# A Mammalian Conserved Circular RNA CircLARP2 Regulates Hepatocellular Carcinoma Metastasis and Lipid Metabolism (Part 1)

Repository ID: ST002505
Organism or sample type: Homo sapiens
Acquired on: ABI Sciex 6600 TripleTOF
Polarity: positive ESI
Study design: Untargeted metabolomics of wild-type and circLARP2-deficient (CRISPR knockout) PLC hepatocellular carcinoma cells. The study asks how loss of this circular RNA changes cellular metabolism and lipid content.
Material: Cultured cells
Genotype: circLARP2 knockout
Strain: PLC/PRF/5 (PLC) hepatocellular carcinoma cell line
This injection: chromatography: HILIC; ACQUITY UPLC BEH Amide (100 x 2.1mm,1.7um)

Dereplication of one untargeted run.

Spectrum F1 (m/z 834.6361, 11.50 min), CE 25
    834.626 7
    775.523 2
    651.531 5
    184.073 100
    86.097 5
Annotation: Composition C49H89NO7P+; not identified further.

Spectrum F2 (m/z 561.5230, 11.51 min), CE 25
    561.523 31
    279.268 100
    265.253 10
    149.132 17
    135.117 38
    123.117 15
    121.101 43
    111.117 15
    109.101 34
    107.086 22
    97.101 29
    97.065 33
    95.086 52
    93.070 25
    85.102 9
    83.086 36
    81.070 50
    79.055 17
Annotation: Fragment formulas: 279.268 C19H35O+, 121.101 C9H13+, 95.086 C7H11+, 81.070 C6H9+. Ion formula probably C37H69O3+.

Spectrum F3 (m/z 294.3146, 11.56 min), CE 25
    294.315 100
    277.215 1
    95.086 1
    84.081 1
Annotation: Fragments: 95.086 C7H11+, 84.081 C5H10N+. Composition C20H40N+; not identified further.
Possible structures for C20H39N [M+H]+ (probability): 2-[(Z)-2-methyltetradec-2-enyl]piperidine, CCCCCCCCCCCC=C(C)CC1CCCCN1: 11% | none of these: 89%

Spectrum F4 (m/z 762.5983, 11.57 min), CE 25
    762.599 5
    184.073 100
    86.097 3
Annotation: Lipid PC 34:0 (C42H84NO8P, [M+H]+); chains and positions are not fixed.

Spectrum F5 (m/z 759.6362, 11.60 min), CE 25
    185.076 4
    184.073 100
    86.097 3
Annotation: Fragments are those of a sphingomyelin. Mass fits SM 38:1;O2, C43H87N2O6P, as [M+H]+. Only the total of carbons and double bonds is known.

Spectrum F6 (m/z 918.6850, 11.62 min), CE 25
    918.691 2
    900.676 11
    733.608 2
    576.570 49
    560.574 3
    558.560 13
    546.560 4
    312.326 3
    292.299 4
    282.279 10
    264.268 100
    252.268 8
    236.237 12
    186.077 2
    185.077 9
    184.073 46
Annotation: Tentative: Hex2Cer 18:1;O2/20:0 (C50H95NO13, [M+H]+). Double-bond positions are not determined. Belongs to dihexosylceramide.

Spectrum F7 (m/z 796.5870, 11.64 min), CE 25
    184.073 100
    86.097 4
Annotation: Ion formula probably C45H83NO8P+.

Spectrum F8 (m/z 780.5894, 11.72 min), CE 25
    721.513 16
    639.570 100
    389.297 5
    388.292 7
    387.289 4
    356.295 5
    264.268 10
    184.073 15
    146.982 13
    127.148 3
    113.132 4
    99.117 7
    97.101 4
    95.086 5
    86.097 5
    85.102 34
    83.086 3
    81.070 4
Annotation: Composition C45H83NO7P+; not identified further.

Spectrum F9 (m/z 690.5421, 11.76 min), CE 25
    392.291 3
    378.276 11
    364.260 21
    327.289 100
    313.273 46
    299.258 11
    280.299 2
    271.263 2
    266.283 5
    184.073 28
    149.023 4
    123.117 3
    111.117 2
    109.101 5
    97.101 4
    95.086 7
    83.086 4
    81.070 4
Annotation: Lipid PE O-33:1 (C38H76NO7P, [M+H]+); chains and positions are not fixed.

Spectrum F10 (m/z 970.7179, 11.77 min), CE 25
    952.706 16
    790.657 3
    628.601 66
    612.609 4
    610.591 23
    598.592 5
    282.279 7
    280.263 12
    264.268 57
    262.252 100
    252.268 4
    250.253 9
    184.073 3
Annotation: Peaks explained: 952.706 C54H98NO12+, 628.601 C42H78NO2+, 264.268 C18H34N+, 262.252 C18H32N+. Ion C54H100NO13+, likely [M+H]+ of C54H99NO13; structure open. Class: Sphingolipids.

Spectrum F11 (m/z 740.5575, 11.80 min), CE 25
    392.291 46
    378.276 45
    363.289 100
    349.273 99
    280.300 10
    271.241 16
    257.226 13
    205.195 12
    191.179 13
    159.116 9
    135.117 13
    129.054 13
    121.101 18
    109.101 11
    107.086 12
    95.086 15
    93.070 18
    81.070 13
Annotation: Ion formula probably C42H79NO7P+.

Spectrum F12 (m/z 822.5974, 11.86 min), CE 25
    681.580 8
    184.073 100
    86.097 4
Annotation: Composition C45H86NNaO8P+; not identified further. Class: Glycerophospholipids. Another ion of the same compound would help confirm this.

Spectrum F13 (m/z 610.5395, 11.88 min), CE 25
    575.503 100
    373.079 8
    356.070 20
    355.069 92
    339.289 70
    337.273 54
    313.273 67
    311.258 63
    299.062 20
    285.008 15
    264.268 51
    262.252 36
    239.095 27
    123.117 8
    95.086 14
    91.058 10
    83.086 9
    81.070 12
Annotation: Fragments: 575.503 C37H67O4+, 339.289 C21H39O3+, 313.273 C19H37O3+. Composition C37H72NO5+; not identified further. Class: Glycerolipids.

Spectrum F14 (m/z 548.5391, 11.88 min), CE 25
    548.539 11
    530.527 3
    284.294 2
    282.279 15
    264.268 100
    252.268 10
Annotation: Fragments are those of a ceramide. Mass fits Cer 18:1;O2/18:0, C36H71NO3, as [M+H-H2O]+.

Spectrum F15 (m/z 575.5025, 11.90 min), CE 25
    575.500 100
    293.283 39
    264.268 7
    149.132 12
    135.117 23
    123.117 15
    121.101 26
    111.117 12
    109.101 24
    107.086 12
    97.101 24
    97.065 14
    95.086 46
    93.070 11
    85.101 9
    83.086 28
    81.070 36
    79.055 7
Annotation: Composition C37H67O4+; not identified further. Class: Glycerolipids.

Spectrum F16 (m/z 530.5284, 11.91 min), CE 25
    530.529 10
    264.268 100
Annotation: Composition C36H68NO+; not identified further.

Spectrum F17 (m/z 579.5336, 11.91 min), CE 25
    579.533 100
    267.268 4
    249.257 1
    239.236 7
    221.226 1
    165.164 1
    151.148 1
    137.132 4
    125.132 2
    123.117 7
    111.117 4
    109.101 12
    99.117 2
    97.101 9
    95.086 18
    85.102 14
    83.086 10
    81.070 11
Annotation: Composition C37H71O4+; not identified further. Class: Glycerolipids.

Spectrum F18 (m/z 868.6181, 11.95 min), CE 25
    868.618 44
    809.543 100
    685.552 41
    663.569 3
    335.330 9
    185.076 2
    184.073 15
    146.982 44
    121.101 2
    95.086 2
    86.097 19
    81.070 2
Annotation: Lipid PC O-42:7 (C50H88NO7P, [M+Na]+); chains and positions are not fixed. Another ion of the same compound would help confirm this.

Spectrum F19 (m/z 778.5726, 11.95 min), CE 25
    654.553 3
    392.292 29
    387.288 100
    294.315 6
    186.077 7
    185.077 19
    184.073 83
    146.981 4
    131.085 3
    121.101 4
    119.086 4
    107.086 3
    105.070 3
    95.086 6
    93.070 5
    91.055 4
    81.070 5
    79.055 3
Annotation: Ion C45H81NO7P+, likely [M+H]+ of C45H80NO7P; structure open. Class: Glycerophospholipids.

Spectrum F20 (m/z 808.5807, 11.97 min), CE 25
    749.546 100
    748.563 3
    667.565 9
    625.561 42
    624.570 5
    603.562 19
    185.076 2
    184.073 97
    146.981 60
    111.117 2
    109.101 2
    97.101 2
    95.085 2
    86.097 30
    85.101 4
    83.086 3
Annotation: Composition C44H84NNaO8P+; not identified further. Class: Glycerophospholipids. Another ion of the same compound would help confirm this.

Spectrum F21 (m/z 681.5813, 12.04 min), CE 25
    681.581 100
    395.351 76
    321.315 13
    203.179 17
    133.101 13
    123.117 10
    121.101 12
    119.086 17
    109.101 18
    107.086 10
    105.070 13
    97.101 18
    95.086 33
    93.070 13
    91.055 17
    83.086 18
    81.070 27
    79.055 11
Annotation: Ion C45H77O4+, likely [M+H-H2O]+ of C45H78O5; structure open.

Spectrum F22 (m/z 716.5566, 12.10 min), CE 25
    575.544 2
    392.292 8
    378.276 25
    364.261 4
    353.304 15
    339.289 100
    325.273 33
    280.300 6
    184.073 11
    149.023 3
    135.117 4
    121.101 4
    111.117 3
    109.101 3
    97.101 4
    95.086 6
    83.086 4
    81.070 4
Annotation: Ion C40H79NO7P+, likely [M+H]+ of C40H78NO7P; structure open. Class: Glycerophospholipids.

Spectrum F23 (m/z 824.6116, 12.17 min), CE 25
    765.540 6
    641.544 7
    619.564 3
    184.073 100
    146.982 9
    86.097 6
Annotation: Ion C47H87NO8P+, likely [M+H]+ of C47H86NO8P; structure open. Class: Glycerophospholipids.

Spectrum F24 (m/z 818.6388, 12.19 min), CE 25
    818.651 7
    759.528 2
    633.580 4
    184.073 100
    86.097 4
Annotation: Composition C47H90NNaO6P+; not identified further. Another ion of the same compound would help confirm this.

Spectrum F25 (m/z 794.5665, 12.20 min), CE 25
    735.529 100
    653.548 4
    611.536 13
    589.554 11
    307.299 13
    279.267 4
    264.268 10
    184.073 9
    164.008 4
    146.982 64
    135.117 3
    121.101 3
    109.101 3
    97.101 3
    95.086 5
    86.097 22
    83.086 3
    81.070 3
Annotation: Ion formula probably C43H82NNaO8P+.

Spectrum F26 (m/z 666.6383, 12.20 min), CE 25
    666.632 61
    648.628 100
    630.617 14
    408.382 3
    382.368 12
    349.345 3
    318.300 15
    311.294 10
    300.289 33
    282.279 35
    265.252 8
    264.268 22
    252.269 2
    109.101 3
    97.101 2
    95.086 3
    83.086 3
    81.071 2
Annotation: Peaks explained: 648.628 C42H82NO3+, 300.289 C18H38NO2+, 282.279 C18H36NO+, 264.268 C18H34N+. [M+H]+ of Cer 42:1;O3, C42H83NO4; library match, given at the level the spectrum supports. Only the total of carbons and double bonds is known. Belongs to ceramide.

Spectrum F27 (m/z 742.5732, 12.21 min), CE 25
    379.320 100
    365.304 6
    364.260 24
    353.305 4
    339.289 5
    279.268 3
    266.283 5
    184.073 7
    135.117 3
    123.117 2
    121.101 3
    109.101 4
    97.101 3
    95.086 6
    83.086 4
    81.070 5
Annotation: Ion C42H81NO7P+, likely [M+H]+ of C42H80NO7P; structure open. Class: Glycerophospholipids.

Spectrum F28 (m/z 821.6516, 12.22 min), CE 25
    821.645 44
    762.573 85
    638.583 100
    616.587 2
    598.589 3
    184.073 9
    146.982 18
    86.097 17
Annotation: Ion C46H91N2NaO6P+, likely [M+Na]+ of C46H91N2O6P; structure open. Class: Sphingolipids.

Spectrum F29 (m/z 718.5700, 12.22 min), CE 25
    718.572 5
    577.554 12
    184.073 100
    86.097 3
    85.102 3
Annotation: Composition C40H81NO7P+; not identified further. Class: Glycerophospholipids.
